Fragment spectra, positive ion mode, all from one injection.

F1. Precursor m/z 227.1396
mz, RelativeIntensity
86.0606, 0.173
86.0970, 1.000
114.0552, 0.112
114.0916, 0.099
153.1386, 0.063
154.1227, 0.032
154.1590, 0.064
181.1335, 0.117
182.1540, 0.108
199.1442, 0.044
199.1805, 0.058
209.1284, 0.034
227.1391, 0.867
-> Fragments: 181.1335 C10H17N2O+, 86.0970 C5H12N+, 86.0606 C4H8NO+. Likely formula C11H18N2O3 ([M+H]+, ion C11H19N2O3+). Class: Carboxylic acids and derivatives. Observed at 0.5 min.
Structure candidates for C11H18N2O3 [M+H]+, most likely first: cyclo(L-Leu-L-4-Hyp), CC(C)CC1NC(=O)C2CC(O)CN2C1=O, p=15% | CC(C)CC1NC(=O)C2C(O)CCN2C1=O, p=11% | CCC(C)C1NC(=O)C2CC(O)CN2C1=O, p=6% | CCC(C)C1NC(=O)C2C(O)CCN2C1=O, p=4% | CC(C)CC1N=C(O)C2CCC(O)N2C1=O, p=3% | not listed, p=61%

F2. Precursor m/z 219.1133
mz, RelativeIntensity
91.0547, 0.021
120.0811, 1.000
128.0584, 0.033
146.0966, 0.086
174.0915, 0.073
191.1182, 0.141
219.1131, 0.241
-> Composition C12H15N2O2+; not identified further. Class: Carboxylic acids and derivatives. Observed at 0.3 min.
Structure candidates for C12H14N2O2 [M+H]+, most likely first: Cyclo(L-Phe-Ala), CC1NC(=O)C(Cc2ccccc2)NC1=O, p=28% | not listed, p=72%

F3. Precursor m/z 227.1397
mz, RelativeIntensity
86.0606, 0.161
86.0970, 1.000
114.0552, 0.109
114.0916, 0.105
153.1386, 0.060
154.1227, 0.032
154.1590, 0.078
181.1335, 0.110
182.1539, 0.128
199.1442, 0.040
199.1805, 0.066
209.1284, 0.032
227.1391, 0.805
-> Likely formula C11H18N2O3 ([M+H]+, ion C11H19N2O3+). Class: Carboxylic acids and derivatives. Observed at 0.6 min.
Structure candidates for C11H18N2O3 [M+H]+, most likely first: cyclo(L-Leu-L-4-Hyp), CC(C)CC1NC(=O)C2CC(O)CN2C1=O, p=15% | CC(C)CC1NC(=O)C2C(O)CCN2C1=O, p=11% | CCC(C)C1NC(=O)C2CC(O)CN2C1=O, p=6% | CCC(C)C1NC(=O)C2C(O)CCN2C1=O, p=4% | CC(C)CC1N=C(O)C2CCC(O)N2C1=O, p=3% | not listed, p=61%

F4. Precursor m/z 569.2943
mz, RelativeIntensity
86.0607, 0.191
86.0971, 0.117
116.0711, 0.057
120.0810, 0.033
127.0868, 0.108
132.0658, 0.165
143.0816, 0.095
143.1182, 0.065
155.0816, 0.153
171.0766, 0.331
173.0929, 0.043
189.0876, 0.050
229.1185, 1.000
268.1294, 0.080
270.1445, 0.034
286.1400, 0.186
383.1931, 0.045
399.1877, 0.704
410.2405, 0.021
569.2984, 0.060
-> Likely formula C25H40N6O9 ([M+H]+, ion C25H41N6O9+). Observed at 0.5 min.
Structure candidates for C25H40N6O9 [M+H]+, most likely first: CC(C)CC(NC(=O)CN)C(=O)N1CC(O)CC1C(=O)NCC(=O)N1CCCC1C(=O)N1CC(O)CC1C(=O)O (in silico), p=8% | CCC(C)C(NC(=O)CN)C(=O)N1CC(O)CC1C(=O)NCC(=O)N1CCCC1C(=O)N1CC(O)CC1C(=O)O (in silico), p=3% | not listed, p=89%

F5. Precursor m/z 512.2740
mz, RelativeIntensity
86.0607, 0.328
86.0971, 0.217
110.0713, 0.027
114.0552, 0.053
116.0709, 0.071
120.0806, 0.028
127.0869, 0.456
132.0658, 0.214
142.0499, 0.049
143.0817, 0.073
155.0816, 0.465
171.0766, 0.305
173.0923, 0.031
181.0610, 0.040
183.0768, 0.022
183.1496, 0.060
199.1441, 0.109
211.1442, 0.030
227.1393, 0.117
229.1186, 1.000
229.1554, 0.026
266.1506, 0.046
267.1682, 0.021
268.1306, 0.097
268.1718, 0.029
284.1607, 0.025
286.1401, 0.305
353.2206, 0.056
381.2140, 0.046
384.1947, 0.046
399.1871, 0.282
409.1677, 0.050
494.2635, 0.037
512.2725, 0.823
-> Likely formula C23H37N5O8 ([M+H]+, ion C23H38N5O8+). Observed at 0.4 min.

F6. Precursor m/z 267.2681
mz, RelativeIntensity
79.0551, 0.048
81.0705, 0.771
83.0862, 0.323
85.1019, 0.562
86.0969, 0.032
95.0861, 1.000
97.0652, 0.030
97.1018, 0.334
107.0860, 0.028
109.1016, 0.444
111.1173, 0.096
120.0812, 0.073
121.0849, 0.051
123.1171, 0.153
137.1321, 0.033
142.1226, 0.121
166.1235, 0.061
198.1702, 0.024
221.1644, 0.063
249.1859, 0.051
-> Composition C18H35O+; not identified further. Class: Fatty Acyls. Observed at 0.3 min.
Structure candidates for C18H36O2 [M+H-H2O]+, most likely first: stearic acid, CCCCCCCCCCCCCCCCCC(=O)O, p=10% | not listed, p=90%

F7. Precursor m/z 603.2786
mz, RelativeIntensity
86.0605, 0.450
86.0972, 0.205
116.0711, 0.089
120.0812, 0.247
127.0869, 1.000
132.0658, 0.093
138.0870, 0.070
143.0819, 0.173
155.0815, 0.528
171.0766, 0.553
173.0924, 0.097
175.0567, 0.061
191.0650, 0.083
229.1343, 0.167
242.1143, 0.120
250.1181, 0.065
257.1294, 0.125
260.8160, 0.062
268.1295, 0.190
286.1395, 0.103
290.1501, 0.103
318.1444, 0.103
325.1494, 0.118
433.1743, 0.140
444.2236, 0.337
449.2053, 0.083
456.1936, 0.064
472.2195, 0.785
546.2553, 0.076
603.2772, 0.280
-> Likely formula C28H38N6O9 ([M+H]+, ion C28H39N6O9+). Observed at 0.5 min.
Structure candidates for C28H38N6O9 [M+H]+, most likely first: NCC(=O)N1CCCC1C(=O)N1CC(O)CC1C(=O)NCC(=O)NC(Cc1ccccc1)C(=O)N1CC(O)CC1C(=O)O (in silico), p=17% | NCC(=O)N1CCCC1C(=O)NC(Cc1ccc(O)cc1)C(=O)NCC(=O)N1CCCC1C(=O)N1CC(O)CC1C(=O)O, p=3% | not listed, p=80%

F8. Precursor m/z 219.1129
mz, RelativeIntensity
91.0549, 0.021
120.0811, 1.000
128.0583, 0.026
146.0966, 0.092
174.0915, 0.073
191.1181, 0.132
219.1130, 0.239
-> Composition C12H15N2O2+; not identified further. Class: Carboxylic acids and derivatives. Observed at 0.2 min.
Structure candidates for C12H14N2O2 [M+H]+, most likely first: Cyclo(L-Phe-Ala), CC1NC(=O)C(Cc2ccccc2)NC1=O, p=28% | not listed, p=72%

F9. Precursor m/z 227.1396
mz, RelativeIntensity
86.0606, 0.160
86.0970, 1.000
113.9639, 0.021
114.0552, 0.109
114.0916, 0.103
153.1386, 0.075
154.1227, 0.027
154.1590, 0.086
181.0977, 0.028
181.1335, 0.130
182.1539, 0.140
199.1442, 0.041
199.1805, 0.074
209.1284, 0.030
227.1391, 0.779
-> Fragments: 181.1335 C10H17N2O+, 114.0552 C5H8NO2+, 86.0970 C5H12N+, 86.0606 C4H8NO+. Likely formula C11H18N2O3 ([M+H]+, ion C11H19N2O3+). Class: Carboxylic acids and derivatives. Observed at 0.2 min.
Structure candidates for C11H18N2O3 [M+H]+, most likely first: cyclo(L-Leu-L-4-Hyp), CC(C)CC1NC(=O)C2CC(O)CN2C1=O, p=15% | CC(C)CC1NC(=O)C2C(O)CCN2C1=O, p=11% | CCC(C)C1NC(=O)C2CC(O)CN2C1=O, p=6% | CCC(C)C1NC(=O)C2C(O)CCN2C1=O, p=4% | CC(C)CC1N=C(O)C2CCC(O)N2C1=O, p=3% | not listed, p=61%

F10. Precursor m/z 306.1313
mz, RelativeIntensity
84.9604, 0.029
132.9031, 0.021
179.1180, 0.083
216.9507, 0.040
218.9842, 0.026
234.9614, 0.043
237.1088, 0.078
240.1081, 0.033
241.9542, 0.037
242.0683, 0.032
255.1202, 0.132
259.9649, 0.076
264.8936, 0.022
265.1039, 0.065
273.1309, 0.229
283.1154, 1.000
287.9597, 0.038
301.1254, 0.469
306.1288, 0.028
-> No confident match or formula. Observed at 0.6 min.

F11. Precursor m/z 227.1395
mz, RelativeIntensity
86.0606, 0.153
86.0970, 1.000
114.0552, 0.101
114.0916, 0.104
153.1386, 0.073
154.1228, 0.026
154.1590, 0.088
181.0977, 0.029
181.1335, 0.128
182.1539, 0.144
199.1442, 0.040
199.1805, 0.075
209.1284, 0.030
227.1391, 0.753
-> Likely formula C11H18N2O3 ([M+H]+, ion C11H19N2O3+). Class: Carboxylic acids and derivatives. Observed at 0.1 min.
Structure candidates for C11H18N2O3 [M+H]+, most likely first: cyclo(L-Leu-L-4-Hyp), CC(C)CC1NC(=O)C2CC(O)CN2C1=O, p=15% | CC(C)CC1NC(=O)C2C(O)CCN2C1=O, p=11% | CCC(C)C1NC(=O)C2CC(O)CN2C1=O, p=6% | CCC(C)C1NC(=O)C2C(O)CCN2C1=O, p=4% | CC(C)CC1N=C(O)C2CCC(O)N2C1=O, p=3% | not listed, p=61%

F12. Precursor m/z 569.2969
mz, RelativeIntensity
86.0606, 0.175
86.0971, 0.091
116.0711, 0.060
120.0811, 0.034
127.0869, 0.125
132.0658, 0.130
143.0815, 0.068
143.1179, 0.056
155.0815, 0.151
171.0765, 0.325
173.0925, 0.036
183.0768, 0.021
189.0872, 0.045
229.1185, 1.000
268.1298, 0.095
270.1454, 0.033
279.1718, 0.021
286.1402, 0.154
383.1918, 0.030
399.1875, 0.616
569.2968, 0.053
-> Likely formula C25H40N6O9 ([M+H]+, ion C25H41N6O9+). Observed at 0.5 min.
Structure candidates for C25H40N6O9 [M+H]+, most likely first: CC(C)CC(NC(=O)CN)C(=O)N1CC(O)CC1C(=O)NCC(=O)N1CCCC1C(=O)N1CC(O)CC1C(=O)O (in silico), p=8% | CCC(C)C(NC(=O)CN)C(=O)N1CC(O)CC1C(=O)NCC(=O)N1CCCC1C(=O)N1CC(O)CC1C(=O)O (in silico), p=3% | not listed, p=89%

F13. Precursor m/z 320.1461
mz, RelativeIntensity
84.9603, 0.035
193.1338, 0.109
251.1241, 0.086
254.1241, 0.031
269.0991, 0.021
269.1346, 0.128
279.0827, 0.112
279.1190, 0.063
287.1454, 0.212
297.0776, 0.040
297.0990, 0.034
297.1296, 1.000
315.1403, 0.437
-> Not annotated. Observed at 0.6 min.

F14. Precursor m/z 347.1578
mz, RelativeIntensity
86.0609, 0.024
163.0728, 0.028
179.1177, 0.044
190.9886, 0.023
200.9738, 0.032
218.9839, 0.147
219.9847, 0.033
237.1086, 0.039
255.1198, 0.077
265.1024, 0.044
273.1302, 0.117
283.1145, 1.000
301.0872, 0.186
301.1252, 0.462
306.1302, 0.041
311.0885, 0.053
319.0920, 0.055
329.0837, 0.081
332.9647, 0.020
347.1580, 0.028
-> No confident match or formula. Observed at 0.6 min.

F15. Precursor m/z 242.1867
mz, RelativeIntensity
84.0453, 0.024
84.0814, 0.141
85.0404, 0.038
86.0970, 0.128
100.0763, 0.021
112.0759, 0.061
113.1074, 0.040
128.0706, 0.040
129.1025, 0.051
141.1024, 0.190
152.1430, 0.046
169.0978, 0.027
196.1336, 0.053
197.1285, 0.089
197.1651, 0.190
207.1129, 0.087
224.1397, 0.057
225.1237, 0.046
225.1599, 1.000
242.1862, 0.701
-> Likely formula C12H23N3O2 ([M+H]+, ion C12H24N3O2+). Observed at 0.2 min.
Structure candidates for C12H23N3O2 [M+H]+, most likely first: 3-(4-aminobutyl)-6-(2-methylpropyl)piperazine-2,5-dione, CC(C)CC1NC(=O)C(CCCCN)NC1=O, p=23% | 3-(4-aminobutyl)-6-[(2S)-butan-2-yl]piperazine-2,5-dione, CCC(C)C1NC(=O)C(CCCCN)NC1=O (in silico), p=10% | not listed, p=67%

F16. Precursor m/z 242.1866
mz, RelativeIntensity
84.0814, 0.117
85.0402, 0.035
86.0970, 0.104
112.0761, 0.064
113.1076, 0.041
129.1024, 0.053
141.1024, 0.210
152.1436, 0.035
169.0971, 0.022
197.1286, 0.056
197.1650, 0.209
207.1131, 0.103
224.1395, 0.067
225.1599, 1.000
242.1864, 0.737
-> Likely formula C12H23N3O2 ([M+H]+, ion C12H24N3O2+). Observed at 0.1 min.
Structure candidates for C12H23N3O2 [M+H]+, most likely first: 3-(4-aminobutyl)-6-(2-methylpropyl)piperazine-2,5-dione, CC(C)CC1NC(=O)C(CCCCN)NC1=O, p=23% | 3-(4-aminobutyl)-6-[(2S)-butan-2-yl]piperazine-2,5-dione, CCC(C)C1NC(=O)C(CCCCN)NC1=O (in silico), p=10% | not listed, p=67%

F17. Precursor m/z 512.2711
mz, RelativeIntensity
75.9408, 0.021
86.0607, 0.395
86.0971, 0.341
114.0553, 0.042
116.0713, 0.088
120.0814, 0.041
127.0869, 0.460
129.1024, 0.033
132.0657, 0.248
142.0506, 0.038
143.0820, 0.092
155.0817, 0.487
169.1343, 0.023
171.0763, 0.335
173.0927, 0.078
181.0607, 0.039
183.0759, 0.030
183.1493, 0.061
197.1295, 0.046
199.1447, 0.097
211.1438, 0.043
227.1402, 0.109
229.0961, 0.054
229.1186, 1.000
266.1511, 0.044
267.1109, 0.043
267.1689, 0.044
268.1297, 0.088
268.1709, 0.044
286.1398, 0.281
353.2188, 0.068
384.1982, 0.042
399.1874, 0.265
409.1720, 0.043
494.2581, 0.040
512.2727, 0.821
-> Likely formula C23H37N5O8 ([M+H]+, ion C23H38N5O8+). Observed at 0.5 min.

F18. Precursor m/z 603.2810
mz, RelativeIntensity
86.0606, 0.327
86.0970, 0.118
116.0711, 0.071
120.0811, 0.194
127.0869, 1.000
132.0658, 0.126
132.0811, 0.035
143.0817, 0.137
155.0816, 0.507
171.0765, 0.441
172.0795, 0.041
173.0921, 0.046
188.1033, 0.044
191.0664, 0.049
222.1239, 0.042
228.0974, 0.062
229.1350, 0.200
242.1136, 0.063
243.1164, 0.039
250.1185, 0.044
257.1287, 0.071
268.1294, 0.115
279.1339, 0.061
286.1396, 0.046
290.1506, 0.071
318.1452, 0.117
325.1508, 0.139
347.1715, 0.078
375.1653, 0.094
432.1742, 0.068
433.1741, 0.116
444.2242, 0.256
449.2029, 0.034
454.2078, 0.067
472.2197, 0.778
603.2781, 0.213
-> Likely formula C28H38N6O9 ([M+H]+, ion C28H39N6O9+). Observed at 0.4 min.
Structure candidates for C28H38N6O9 [M+H]+, most likely first: NCC(=O)N1CCCC1C(=O)N1CC(O)CC1C(=O)NCC(=O)NC(Cc1ccccc1)C(=O)N1CC(O)CC1C(=O)O (in silico), p=17% | NCC(=O)N1CCCC1C(=O)NC(Cc1ccc(O)cc1)C(=O)NCC(=O)N1CCCC1C(=O)N1CC(O)CC1C(=O)O, p=3% | not listed, p=80%

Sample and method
Organism or sample type: Alteromonas
MS platform: Q Exactive
Medium: iron-supplemented medium
Extract: PPL SPE, not acidified
Genotype: wild type
Study: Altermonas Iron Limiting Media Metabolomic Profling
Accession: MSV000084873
